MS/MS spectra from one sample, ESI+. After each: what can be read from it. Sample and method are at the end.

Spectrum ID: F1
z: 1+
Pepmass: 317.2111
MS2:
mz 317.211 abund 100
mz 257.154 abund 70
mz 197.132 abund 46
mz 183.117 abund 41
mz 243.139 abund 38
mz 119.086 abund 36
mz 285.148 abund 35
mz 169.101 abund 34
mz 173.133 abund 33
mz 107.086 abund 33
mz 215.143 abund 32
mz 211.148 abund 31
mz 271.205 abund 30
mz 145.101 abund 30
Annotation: The ion is C20H29O3+. It comes off at 599 s.
Peak assignments: 317.211 = C20H29O3+ precursor; 271.205 = C19H27O+; 257.154 = C17H21O2+; 243.139 = C16H19O2+; 215.143 = C15H19O+; 211.148 = C16H19+; 197.132 = C15H17+; 183.117 = C14H15+; 173.133 = C13H17+; 169.101 = C13H13+; 145.101 = C11H13+; 119.086 = C9H11+; 107.086 = C8H11+

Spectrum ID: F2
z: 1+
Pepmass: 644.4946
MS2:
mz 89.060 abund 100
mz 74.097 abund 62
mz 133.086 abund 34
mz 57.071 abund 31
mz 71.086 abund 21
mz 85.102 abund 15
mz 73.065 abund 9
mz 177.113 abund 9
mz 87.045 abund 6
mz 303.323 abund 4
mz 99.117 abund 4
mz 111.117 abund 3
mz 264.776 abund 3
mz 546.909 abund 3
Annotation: The ion is C32H70NO11+. Likely class: Organooxygen compounds. It comes off at 625 s.
Peak assignments: 177.113 = C8H17O4+; 133.086 = C6H13O3+; 89.060 = C4H9O2+; 87.045 = C4H7O2+; 85.102 = C6H13+; 73.065 = C4H9O+; 71.086 = C5H11+; 57.071 = C4H9+

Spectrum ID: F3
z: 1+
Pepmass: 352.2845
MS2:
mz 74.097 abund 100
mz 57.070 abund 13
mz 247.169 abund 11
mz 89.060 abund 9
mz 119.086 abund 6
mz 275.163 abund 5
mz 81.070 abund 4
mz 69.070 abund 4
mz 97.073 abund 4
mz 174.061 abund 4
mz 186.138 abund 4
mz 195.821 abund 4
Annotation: The ion is C21H38NO3+. It comes off at 600 s.
Peak assignments: 119.086 = C9H11+; 81.070 = C6H9+; 69.070 = C5H9+; 57.070 = C4H9+

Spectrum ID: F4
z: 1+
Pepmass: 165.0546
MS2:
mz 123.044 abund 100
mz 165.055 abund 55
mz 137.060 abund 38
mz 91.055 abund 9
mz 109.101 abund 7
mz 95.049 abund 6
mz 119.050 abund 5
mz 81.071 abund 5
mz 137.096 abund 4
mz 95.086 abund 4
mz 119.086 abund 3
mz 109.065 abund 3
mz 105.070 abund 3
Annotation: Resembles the [M+H-H2O]+ spectrum of 3-(2-hydroxyphenyl)propanoate (O=C(O)CCc1ccccc1O, m/z 149.0597); the precursor differs by +O. Ion formula C9H9O3+. Most simply an extra oxygen (hydroxylated or oxidized form), position undetermined. Treat the relationship as a lead only. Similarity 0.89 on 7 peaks. It comes off at 630 s.
Peak assignments: 165.055 = C9H9O3+ precursor; 137.060 = C8H9O2+; 123.044 = C7H7O2+; 119.050 = C8H7O+; 109.065 = C7H9O+; 95.049 = C6H7O+; 91.055 = C7H7+

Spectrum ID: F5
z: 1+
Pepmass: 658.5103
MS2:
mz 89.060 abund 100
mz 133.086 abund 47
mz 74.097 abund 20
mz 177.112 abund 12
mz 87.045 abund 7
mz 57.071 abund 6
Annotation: The ion is C33H72NO11+. Likely class: Organooxygen compounds. It comes off at 634 s.
Peak assignments: 177.112 = C8H17O4+; 133.086 = C6H13O3+; 89.060 = C4H9O2+; 87.045 = C4H7O2+; 57.071 = C4H9+

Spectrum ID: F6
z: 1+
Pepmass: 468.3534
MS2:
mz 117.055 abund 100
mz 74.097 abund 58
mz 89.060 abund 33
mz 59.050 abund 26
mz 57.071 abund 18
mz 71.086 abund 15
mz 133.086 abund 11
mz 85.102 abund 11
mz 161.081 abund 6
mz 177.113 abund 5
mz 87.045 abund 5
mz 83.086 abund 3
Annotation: The ion is C23H50NO8+. It comes off at 621 s.
Peak assignments: 177.113 = C8H17O4+; 161.081 = C7H13O4+; 133.086 = C6H13O3+; 117.055 = C5H9O3+; 89.060 = C4H9O2+; 87.045 = C4H7O2+; 85.102 = C6H13+; 71.086 = C5H11+; 59.050 = C3H7O+; 57.071 = C4H9+

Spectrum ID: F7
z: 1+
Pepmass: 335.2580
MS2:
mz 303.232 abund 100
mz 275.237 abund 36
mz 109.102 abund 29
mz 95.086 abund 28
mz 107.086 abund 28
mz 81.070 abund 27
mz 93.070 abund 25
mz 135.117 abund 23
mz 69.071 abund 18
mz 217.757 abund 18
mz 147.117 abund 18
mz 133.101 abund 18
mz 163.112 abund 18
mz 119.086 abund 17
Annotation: Likely formula C21H34O3 ([M+H]+, ion C21H35O3+). It comes off at 643 s.
Peak assignments: 303.232 = C20H31O2+; 275.237 = C19H31O+; 163.112 = C11H15O+; 147.117 = C11H15+; 135.117 = C10H15+; 133.101 = C10H13+; 119.086 = C9H11+; 109.102 = C8H13+; 107.086 = C8H11+; 95.086 = C7H11+; 93.070 = C7H9+; 81.070 = C6H9+; 69.071 = C5H9+

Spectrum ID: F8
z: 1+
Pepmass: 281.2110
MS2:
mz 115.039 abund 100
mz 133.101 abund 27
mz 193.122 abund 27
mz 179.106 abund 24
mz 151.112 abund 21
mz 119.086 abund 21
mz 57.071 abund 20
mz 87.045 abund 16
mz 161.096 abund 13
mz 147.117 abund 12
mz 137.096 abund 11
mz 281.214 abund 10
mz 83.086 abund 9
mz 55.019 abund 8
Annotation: The ion is C17H29O3+. It comes off at 596 s.
Peak assignments: 281.214 = C17H29O3+ precursor; 193.122 = C12H17O2+; 179.106 = C11H15O2+; 151.112 = C10H15O+; 147.117 = C11H15+; 137.096 = C9H13O+; 133.101 = C10H13+; 119.086 = C9H11+; 115.039 = C5H7O3+; 87.045 = C4H7O2+; 83.086 = C6H11+; 57.071 = C4H9+; 55.019 = C3H3O+

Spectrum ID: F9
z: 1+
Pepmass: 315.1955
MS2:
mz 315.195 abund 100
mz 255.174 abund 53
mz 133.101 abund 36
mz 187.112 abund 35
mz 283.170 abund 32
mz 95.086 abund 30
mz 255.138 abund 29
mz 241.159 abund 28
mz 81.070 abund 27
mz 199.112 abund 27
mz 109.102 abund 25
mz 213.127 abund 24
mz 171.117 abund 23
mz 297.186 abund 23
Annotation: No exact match. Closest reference: 7-hydroxy-10-(hydroxymethyl)-4,8,11,15-tetramethylbicyclo[11.2.0]pentadeca-4,8,14-trien-6-one, CC1=CC(=O)C(O)C(C)=CC(CO)C(C)CC2C=C(C)C2CC1 ([M+H-2H2O]+ 283.2056), shifted by +31.9898 (+O2). That gives C20H27O3+. The link is tentative. It comes off at 609 s.
Peak assignments: 315.195 = C20H27O3+ precursor; 297.186 = C20H25O2+; 255.138 = C17H19O2+; 241.159 = C17H21O+; 213.127 = C15H17O+; 199.112 = C14H15O+; 187.112 = C13H15O+; 171.117 = C13H15+; 133.101 = C10H13+; 109.102 = C8H13+; 95.086 = C7H11+; 81.070 = C6H9+

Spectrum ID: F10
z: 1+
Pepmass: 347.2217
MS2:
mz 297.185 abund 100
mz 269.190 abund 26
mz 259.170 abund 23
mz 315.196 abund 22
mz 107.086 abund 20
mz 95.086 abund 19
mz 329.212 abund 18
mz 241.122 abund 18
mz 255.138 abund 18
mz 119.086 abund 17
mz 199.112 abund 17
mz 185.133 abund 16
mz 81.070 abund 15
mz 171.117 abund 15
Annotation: The ion is C21H31O4+. It comes off at 603 s.
Peak assignments: 329.212 = C21H29O3+; 315.196 = C20H27O3+; 297.185 = C20H25O2+; 269.190 = C19H25O+; 259.170 = C17H23O2+; 199.112 = C14H15O+; 185.133 = C14H17+; 171.117 = C13H15+; 119.086 = C9H11+; 107.086 = C8H11+; 95.086 = C7H11+; 81.070 = C6H9+

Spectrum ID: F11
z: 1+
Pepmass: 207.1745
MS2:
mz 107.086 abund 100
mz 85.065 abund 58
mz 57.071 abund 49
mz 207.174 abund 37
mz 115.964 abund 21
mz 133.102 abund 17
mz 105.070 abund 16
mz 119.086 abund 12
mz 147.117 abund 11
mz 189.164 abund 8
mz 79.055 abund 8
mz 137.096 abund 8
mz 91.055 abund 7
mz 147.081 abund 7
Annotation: The ion is C14H23O+. It comes off at 605 s.
Peak assignments: 207.174 = C14H23O+ precursor; 189.164 = C14H21+; 147.117 = C11H15+; 137.096 = C9H13O+; 133.102 = C10H13+; 119.086 = C9H11+; 107.086 = C8H11+; 105.070 = C8H9+; 91.055 = C7H7+; 85.065 = C5H9O+; 79.055 = C6H7+; 57.071 = C4H9+

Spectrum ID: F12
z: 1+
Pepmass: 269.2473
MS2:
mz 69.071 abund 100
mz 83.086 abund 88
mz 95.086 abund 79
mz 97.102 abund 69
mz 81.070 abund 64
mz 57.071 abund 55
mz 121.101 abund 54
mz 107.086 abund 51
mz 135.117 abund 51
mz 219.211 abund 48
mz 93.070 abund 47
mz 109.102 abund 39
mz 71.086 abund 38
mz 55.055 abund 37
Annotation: The ion is C17H33O2+. Likely class: Fatty Acyls. It comes off at 632 s.
Peak assignments: 219.211 = C16H27+; 135.117 = C10H15+; 121.101 = C9H13+; 109.102 = C8H13+; 107.086 = C8H11+; 97.102 = C7H13+; 95.086 = C7H11+; 93.070 = C7H9+; 83.086 = C6H11+; 81.070 = C6H9+; 71.086 = C5H11+; 69.071 = C5H9+; 57.071 = C4H9+; 55.055 = C4H7+
Ranked candidates for C17H34O3 [M+H-H2O]+: methyl 7-hydroxyhexadecanoate, CCCCCCCCCC(O)CCCCCC(=O)OC (7%); methyl 10-hydroxyhexadecanoate, CCCCCCC(O)CCCCCCCCC(=O)OC (7%); methyl 8-hydroxyhexadecanoate, CCCCCCCCC(O)CCCCCCC(=O)OC (6%); methyl 6-hydroxyhexadecanoate, CCCCCCCCCCC(O)CCCCC(=O)OC (5%); methyl 9-hydroxyhexadecanoate, CCCCCCCC(O)CCCCCCCC(=O)OC (3%); not listed (72%)

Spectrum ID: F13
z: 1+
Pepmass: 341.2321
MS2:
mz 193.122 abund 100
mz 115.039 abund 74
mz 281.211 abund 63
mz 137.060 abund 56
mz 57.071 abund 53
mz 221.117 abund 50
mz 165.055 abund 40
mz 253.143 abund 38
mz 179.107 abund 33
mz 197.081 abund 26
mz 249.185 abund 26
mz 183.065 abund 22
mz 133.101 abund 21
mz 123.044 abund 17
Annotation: Likely formula C19H32O5 ([M+H]+, ion C19H33O5+). It comes off at 615 s.
Peak assignments: 281.211 = C17H29O3+; 253.143 = C14H21O4+; 249.185 = C16H25O2+; 197.081 = C10H13O4+; 193.122 = C12H17O2+; 183.065 = C9H11O4+; 179.107 = C11H15O2+; 165.055 = C9H9O3+; 137.060 = C8H9O2+; 133.101 = C10H13+; 123.044 = C7H7O2+; 115.039 = C5H7O3+; 57.071 = C4H9+

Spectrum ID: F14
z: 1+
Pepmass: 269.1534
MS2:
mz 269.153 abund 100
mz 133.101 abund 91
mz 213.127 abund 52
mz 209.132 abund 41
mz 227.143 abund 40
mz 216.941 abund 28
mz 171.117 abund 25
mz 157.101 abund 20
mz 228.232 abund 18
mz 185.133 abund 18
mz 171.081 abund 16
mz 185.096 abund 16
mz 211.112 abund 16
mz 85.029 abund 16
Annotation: The ion is C18H21O2+. It comes off at 618 s.
Peak assignments: 269.153 = C18H21O2+ precursor; 227.143 = C16H19O+; 213.127 = C15H17O+; 211.112 = C15H15O+; 209.132 = C16H17+; 185.133 = C14H17+; 185.096 = C13H13O+; 171.117 = C13H15+; 171.081 = C12H11O+; 157.101 = C12H13+; 133.101 = C10H13+; 85.029 = C4H5O2+

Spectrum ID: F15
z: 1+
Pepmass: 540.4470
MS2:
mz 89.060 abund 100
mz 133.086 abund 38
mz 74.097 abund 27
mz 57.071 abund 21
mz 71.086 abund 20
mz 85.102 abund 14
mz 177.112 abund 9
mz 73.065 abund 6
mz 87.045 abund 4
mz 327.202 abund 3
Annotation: The ion is C28H62NO8+. Likely class: Organooxygen compounds. It comes off at 654 s.
Peak assignments: 87.045 = C4H7O2+; 85.102 = C6H13+; 73.065 = C4H9O+; 71.086 = C5H11+; 57.071 = C4H9+

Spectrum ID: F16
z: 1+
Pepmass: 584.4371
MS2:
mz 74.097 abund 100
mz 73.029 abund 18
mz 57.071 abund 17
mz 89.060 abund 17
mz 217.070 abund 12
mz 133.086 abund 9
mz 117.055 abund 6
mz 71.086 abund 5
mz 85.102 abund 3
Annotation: The ion is C29H62NO10+. It comes off at 644 s.
Peak assignments: 217.070 = C9H13O6+; 133.086 = C6H13O3+; 117.055 = C5H9O3+; 89.060 = C4H9O2+; 73.029 = C3H5O2+; 71.086 = C5H11+; 57.071 = C4H9+

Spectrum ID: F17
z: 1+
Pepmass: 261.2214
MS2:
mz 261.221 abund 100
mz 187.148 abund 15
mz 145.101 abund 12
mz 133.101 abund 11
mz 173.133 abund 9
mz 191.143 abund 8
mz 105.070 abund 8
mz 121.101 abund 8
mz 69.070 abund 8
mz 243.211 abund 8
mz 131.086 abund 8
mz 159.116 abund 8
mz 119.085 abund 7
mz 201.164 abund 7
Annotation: The ion is C18H29O+. It comes off at 645 s.
Peak assignments: 261.221 = C18H29O+ precursor; 243.211 = C18H27+; 201.164 = C15H21+; 191.143 = C13H19O+; 187.148 = C14H19+; 173.133 = C13H17+; 159.116 = C12H15+; 145.101 = C11H13+; 133.101 = C10H13+; 131.086 = C10H11+; 121.101 = C9H13+; 119.085 = C9H11+; 105.070 = C8H9+; 69.070 = C5H9+

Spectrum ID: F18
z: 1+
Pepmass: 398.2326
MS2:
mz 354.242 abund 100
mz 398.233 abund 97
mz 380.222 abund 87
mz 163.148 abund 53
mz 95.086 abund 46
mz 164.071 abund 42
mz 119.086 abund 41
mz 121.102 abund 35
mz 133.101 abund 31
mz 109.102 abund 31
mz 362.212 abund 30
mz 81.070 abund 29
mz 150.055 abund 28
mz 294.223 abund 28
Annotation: The ion is C24H32NO4+. It comes off at 633 s.
Peak assignments: 398.233 = C24H32NO4+ precursor; 380.222 = C24H30NO3+; 362.212 = C24H28NO2+; 354.242 = C23H32NO2+; 164.071 = C9H10NO2+; 163.148 = C12H19+; 150.055 = C8H8NO2+; 133.101 = C10H13+; 121.102 = C9H13+; 119.086 = C9H11+; 109.102 = C8H13+; 95.086 = C7H11+; 81.070 = C6H9+

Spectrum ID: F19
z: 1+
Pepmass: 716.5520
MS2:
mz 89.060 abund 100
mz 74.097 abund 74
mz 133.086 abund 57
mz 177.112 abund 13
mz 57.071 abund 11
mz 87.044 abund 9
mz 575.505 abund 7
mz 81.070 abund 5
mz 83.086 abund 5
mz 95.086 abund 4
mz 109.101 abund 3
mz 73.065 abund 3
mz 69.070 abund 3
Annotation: The ion is C36H78NO12+. Likely class: Organooxygen compounds. It comes off at 647 s.
Peak assignments: 177.112 = C8H17O4+; 133.086 = C6H13O3+; 95.086 = C7H11+; 89.060 = C4H9O2+; 87.044 = C4H7O2+; 83.086 = C6H11+; 81.070 = C6H9+; 57.071 = C4H9+

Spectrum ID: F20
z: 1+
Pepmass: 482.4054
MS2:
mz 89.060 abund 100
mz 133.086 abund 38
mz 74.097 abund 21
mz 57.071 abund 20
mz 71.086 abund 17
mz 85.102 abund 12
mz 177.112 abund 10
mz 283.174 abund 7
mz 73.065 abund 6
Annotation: The ion is C25H56NO7+. It comes off at 643 s.
Peak assignments: 85.102 = C6H13+; 73.065 = C4H9O+; 71.086 = C5H11+; 57.071 = C4H9+

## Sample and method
Source given for the study: environmental samples
Mass spectrometer: Q Exactive HF
Preparation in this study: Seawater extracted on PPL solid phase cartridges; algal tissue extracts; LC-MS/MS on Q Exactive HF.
Water position: Mid_water
Extract: PPL solid phase extraction
Setting: kelp forest site 1
Material: seawater dissolved organic matter
Dataset: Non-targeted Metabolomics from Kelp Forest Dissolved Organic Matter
